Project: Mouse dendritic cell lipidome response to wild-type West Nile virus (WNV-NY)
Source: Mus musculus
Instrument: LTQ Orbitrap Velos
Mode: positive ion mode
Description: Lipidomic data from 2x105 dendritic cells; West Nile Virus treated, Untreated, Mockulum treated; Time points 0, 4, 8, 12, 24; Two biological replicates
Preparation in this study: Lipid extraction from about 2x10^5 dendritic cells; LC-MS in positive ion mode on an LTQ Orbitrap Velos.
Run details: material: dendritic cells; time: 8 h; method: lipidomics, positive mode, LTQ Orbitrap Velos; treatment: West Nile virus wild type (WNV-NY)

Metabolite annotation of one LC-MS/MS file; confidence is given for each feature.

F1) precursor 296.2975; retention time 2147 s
strong (>30%): 296.297 [C19H38NO+ (precursor)]
medium (5-30%): 279.271 [C19H35O+] 261.260 [C19H33+] 149.134 [C11H17+] 142.124 [C8H16NO+] 135.118 [C10H15+] 128.108 [C7H14NO+] 114.092 [C6H12NO+] 111.118 [C8H15+] 109.102 [C8H13+] 97.102 [C7H13+] 95.086 [C7H11+]
weak (<5%): 163.149 121.102 [C9H13+]
Interpretation: Composition C19H38NO+; not identified further.

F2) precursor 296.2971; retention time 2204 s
strong (>30%): 296.297 [C19H38NO+ (precursor)]
medium (5-30%): 279.271 [C19H35O+] 261.260 [C19H33+] 149.134 [C11H17+] 142.124 [C8H16NO+] 135.118 [C10H15+] 128.108 [C7H14NO+] 121.102 [C9H13+] 114.092 [C6H12NO+] 111.118 [C8H15+] 109.102 [C8H13+] 100.077 [C5H10NO+] 97.102 [C7H13+] 95.086 [C7H11+]
Interpretation: Composition C19H38NO+; not identified further.

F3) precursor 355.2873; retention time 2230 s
strong (>30%): 355.287 [C21H39O4+ (precursor)] 301.240 [C17H33O4+] 283.229 [C17H31O3+]
medium (5-30%): 337.276 [C21H37O3+] 285.012 265.218 [C17H29O2+] 247.208 237.223 [C16H29O+] 219.212 [C16H27+] 149.134 [C11H17+] 135.118 [C10H15+] 123.118 [C9H15+] 109.102 [C8H13+] 95.086 [C7H11+]
Interpretation: Composition C21H39O4+; not identified further.
Chance of each structure for C21H38O4 [M+H]+: 1,6-dioxacyclotricosane-7,23-dione, O=C1CCCCCCCCCCCCCCCC(=O)OCCCCO1 0.13; other 0.87

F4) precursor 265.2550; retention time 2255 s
strong (>30%): 265.255 [C18H33O+ (precursor)]
medium (5-30%): 247.244 [C18H31+] 149.133 [C11H17+] 135.118 [C10H15+] 125.097 [C8H13O+] 123.118 [C9H15+] 121.102 [C9H13+] 111.118 [C8H15+] 111.081 [C7H11O+] 109.102 [C8H13+] 107.086 [C8H11+] 97.102 [C7H13+] 97.066 [C6H9O+] 95.086 [C7H11+]
Interpretation: Composition C18H33O+; not identified further. Likely class: Fatty Acyls.

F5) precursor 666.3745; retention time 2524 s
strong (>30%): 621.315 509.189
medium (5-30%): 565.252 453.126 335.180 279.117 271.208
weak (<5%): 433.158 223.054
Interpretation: Not annotated.

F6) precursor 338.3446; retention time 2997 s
strong (>30%): 338.345 [C22H44NO+ (precursor)] 303.307 [C22H39+] 135.118 [C10H15+] 114.092 [C6H12NO+] 111.118 [C8H15+] 97.102 [C7H13+] 95.086 [C7H11+]
medium (5-30%): 321.318 [C22H41O+] 149.134 [C11H17+] 142.124 [C8H16NO+] 128.108 [C7H14NO+] 121.102 [C9H13+] 109.102 [C8H13+] 100.077 [C5H10NO+]
Interpretation: [M+H]+ of FA 22:1 amide, C22H43NO.

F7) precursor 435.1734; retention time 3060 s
strong (>30%): 229.004 [C5H11O6P2+] 183.043
medium (5-30%): 435.171 [C19H33O7P2+ (precursor)] 379.110 [C15H25O7P2+] 165.033 [C5H10O4P+] 117.011
weak (<5%): 417.162 359.062 147.022
Interpretation: C19H33O7P2+; most likely C19H32O7P2 as [M+H]+. No structure assigned. Likely class: Benzene and substituted derivatives.
Chance of each structure for C19H32O7P2 [M+H]+: CC(C)(C)c1ccc(OP2OCC(CO)(COP(O)O)CO2)c(C(C)(C)C)c1 (in silico) 0.20; other 0.80

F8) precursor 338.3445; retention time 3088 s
strong (>30%): 338.345 [C22H44NO+ (precursor)] 321.318 [C22H41O+] 303.307 [C22H39+]
medium (5-30%): 149.134 [C11H17+] 135.118 [C10H15+] 128.108 [C7H14NO+] 123.118 [C9H15+] 121.102 [C9H13+] 114.092 [C6H12NO+] 111.118 [C8H15+] 109.102 [C8H13+] 100.077 [C5H10NO+] 97.102 [C7H13+] 95.086 [C7H11+]
Interpretation: C22H44NO+; most likely C22H43NO as [M+H]+. No structure assigned. Likely class: Fatty Acyls.

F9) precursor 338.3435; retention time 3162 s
strong (>30%): 338.344 [C22H44NO+ (precursor)]
medium (5-30%): 321.317 [C22H41O+] 303.307 [C22H39+] 149.134 [C11H17+] 142.124 [C8H16NO+] 135.118 [C10H15+] 128.108 [C7H14NO+] 123.118 [C9H15+] 121.102 [C9H13+] 114.092 [C6H12NO+] 111.118 [C8H15+] 109.102 [C8H13+] 97.102 [C7H13+] 95.086 [C7H11+]
Interpretation: C22H44NO+; most likely C22H43NO as [M+H]+. No structure assigned. Likely class: Fatty Acyls.

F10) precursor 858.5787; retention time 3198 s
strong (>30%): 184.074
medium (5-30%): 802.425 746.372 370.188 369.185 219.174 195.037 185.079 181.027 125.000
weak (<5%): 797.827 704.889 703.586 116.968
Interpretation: No confident match or formula.

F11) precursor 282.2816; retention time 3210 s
strong (>30%): 282.281 [C18H36NO+ (precursor)]
medium (5-30%): 265.255 [C18H33O+] 247.244 [C18H31+] 163.149 149.134 [C11H17+] 142.124 [C8H16NO+] 135.118 [C10H15+] 128.108 [C7H14NO+] 114.092 [C6H12NO+] 111.118 [C8H15+] 109.102 [C8H13+] 100.077 [C5H10NO+] 97.102 [C7H13+] 95.086 [C7H11+]
Interpretation: Composition C18H36NO+; not identified further. Likely class: Fatty Acyls.

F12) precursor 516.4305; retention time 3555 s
strong (>30%): 355.287 [C21H39O4+] 327.256 [C19H35O4+]
medium (5-30%): 155.144 [C10H19O+] 127.113 [C8H15O+] 109.102 [C8H13+]
weak (<5%): 95.086
Interpretation: C29H58NO6+; most likely C29H54O6 as [M+NH4]+. No structure assigned. Likely class: Glycerolipids.

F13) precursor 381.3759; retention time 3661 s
strong (>30%): 381.375 [C25H49O2+ (precursor)] 327.328 [C21H43O2+]
medium (5-30%): 309.318 [C21H41O+] 123.118 [C9H15+] 111.118 [C8H15+] 109.102 [C8H13+] 97.102 [C7H13+] 95.086 [C7H11+]
weak (<5%): 291.307 153.129 139.113 137.133 [C10H17+] 125.133 [C9H17+] 103.076
Interpretation: Composition C25H49O2+; not identified further. Likely class: Fatty Acyls.

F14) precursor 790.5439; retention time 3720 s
strong (>30%): 649.524 [C43H69O4+] 184.075 [C5H15NO4P+]
medium (5-30%): 339.292 [C21H39O3+] 265.255 [C18H33O+] 185.078 135.118 [C10H15+] 131.087 [C10H11+] 121.102 [C9H13+] 119.086 [C9H11+] 109.102 [C8H13+] 105.071 [C8H9+] 95.086 [C7H11+] 93.071 [C7H9+] 91.055 [C7H7+]
Interpretation: Composition C45H77NO8P+; not identified further. Likely class: Glycerophospholipids.

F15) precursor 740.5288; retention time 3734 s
strong (>30%): 599.508 [C39H67O4+] 313.276 [C19H37O3+]
medium (5-30%): 330.282 [C22H36NO+] 239.239 [C16H31O+] 203.181 [C15H23+] 184.075 [C5H15NO4P+] 133.102 [C10H13+] 119.086 [C9H11+] 109.102 [C8H13+] 95.086 [C7H11+] 91.055 [C7H7+]
weak (<5%): 367.287 [C22H39O4+] 123.118 [C9H15+] 105.071 [C8H9+]
Interpretation: Composition C41H75NO8P+; not identified further. Likely class: Glycerophospholipids.

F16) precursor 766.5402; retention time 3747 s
strong (>30%): 625.524 [C41H69O4+] 184.075 [C5H15NO4P+]
medium (5-30%): 339.292 [C21H39O3+]
weak (<5%): 95.086 [C7H11+]
Interpretation: Composition C43H77NO8P+; not identified further. Likely class: Glycerophospholipids.

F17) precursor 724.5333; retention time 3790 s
strong (>30%): 364.264 [C18H39NO4P+] 361.277 [C23H37O3+] 266.286 [C18H36N+] 184.075 [C5H15NO4P+] 119.086 [C9H11+] 105.071 [C8H9+] 95.086 [C7H11+] 93.071 [C7H9+] 91.055 [C7H7+]
medium (5-30%): 203.181 [C15H23+] 133.102 [C10H13+] 129.056 [C6H9O3+] 121.102 [C9H13+] 107.086 [C8H11+]
Interpretation: Composition C41H75NO7P+; not identified further. Likely class: Glycerophospholipids.

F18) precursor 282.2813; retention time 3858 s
strong (>30%): 282.281 [C18H36NO+ (precursor)]
medium (5-30%): 265.255 [C18H33O+] 247.244 [C18H31+] 149.134 [C11H17+] 142.124 [C8H16NO+] 135.118 [C10H15+] 128.108 [C7H14NO+] 121.102 [C9H13+] 114.092 [C6H12NO+] 111.118 [C8H15+] 109.102 [C8H13+] 100.076 [C5H10NO+] 97.102 [C7H13+] 95.086 [C7H11+]
Interpretation: Lipid FA 18:1 amide (C18H35NO, [M+H]+), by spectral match. Double-bond position and branching are not determined.

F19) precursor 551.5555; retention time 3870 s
strong (>30%): 422.403 [C27H52NO2+] 313.324 [C19H41N2O+] 142.160 [C9H20N+]
medium (5-30%): 184.171 [C11H22NO+] 172.171 [C10H22NO+]
weak (<5%): 495.271 368.392 154.160
Interpretation: C35H71N2O2+; most likely C35H70N2O2 as [M+H]+. No structure assigned.

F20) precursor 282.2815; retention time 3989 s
strong (>30%): 282.281 [C18H36NO+ (precursor)]
medium (5-30%): 265.255 [C18H33O+] 247.244 [C18H31+] 163.150 149.134 [C11H17+] 135.118 [C10H15+] 128.108 [C7H14NO+] 121.102 [C9H13+] 114.092 [C6H12NO+] 111.118 [C8H15+] 109.102 [C8H13+] 100.077 [C5H10NO+] 97.102 [C7H13+] 95.086 [C7H11+]
Interpretation: [M+H]+ of FA 18:1 amide, C18H35NO; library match, given at the level the spectrum supports. Class: fatty acid amide.

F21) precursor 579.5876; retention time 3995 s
strong (>30%): 450.434 [C29H56NO2+] 313.324 [C19H41N2O+] 142.160 [C9H20N+]
medium (5-30%): 296.297 [C19H38NO+] 184.171 [C11H22NO+] 172.171 [C10H22NO+]
weak (<5%): 396.423 310.313 [C20H40NO+] 154.160
Interpretation: C37H75N2O2+; most likely C37H74N2O2 as [M+H]+. No structure assigned.

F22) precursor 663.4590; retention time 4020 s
strong (>30%): 495.269 [C30H40O4P+] 439.206 [C26H32O4P+]
medium (5-30%): 551.332 [C34H48O4P+] 383.143 [C22H24O4P+]
weak (<5%): 607.395 [C38H56O4P+]
Interpretation: Tris(2,4-di-tert-butylphenyl)phosphate, C42H63O4P, [M+H]+, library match (level 2). SMILES CC(C)(C)c1cc(C(C)(C)C)ccc1OP(=O)(Oc1ccc(C(C)(C)C)cc1C(C)(C)C)Oc1ccc(C(C)(C)C)cc1C(C)(C)C. Belongs to Organic phosphoric acids and derivatives.

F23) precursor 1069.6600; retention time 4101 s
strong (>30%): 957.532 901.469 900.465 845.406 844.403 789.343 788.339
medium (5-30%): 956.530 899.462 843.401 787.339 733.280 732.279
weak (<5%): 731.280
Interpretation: Unknown.

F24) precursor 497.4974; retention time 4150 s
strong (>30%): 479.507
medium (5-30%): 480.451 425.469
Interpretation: Not annotated.

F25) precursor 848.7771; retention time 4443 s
strong (>30%): 577.523 [C37H69O4+] 575.508 [C37H67O4+] 549.492 [C35H65O4+]
medium (5-30%): 603.539 [C39H71O4+] 551.507 [C35H67O4+] 265.255 [C18H33O+] 239.239 [C16H31O+] 237.223 [C16H29O+] 135.118 [C10H15+] 123.118 [C9H15+] 121.102 [C9H13+] 109.102 [C8H13+] 97.102 [C7H13+] 95.086 [C7H11+]
Interpretation: triacylglycerol; TG 50:2; C53H98O6; [M+NH4]+.

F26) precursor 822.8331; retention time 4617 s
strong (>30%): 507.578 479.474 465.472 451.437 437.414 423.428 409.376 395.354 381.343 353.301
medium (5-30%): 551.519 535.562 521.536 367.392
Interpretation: Unknown.

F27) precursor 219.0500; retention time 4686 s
strong (>30%): 219.049 [C12H11O2S+ (precursor)] 141.001 [C6H5O2S+]
medium (5-30%): 105.046 95.050 [C6H7O+]
weak (<5%): 203.144
Interpretation: C12H11O2S+; most likely C12H10O2S as [M+H]+. No structure assigned. Likely class: Benzene and substituted derivatives.
Chance of each structure for C12H10O2S [M+H]+: Diphenylsulfone, O=S(=O)(c1ccccc1)c1ccccc1 0.44; other 0.56

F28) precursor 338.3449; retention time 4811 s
strong (>30%): 338.344 [C22H44NO+ (precursor)] 321.317 [C22H41O+] 303.307 [C22H39+] 149.133 [C11H17+] 135.118 [C10H15+] 128.108 [C7H14NO+] 121.102 [C9H13+] 114.092 [C6H12NO+] 111.118 [C8H15+] 109.102 [C8H13+] 97.102 [C7H13+] 95.086 [C7H11+]
medium (5-30%): 100.076 [C5H10NO+] 97.066 [C6H9O+]
Interpretation: [M+H]+ of FA 22:1 amide, C22H43NO.
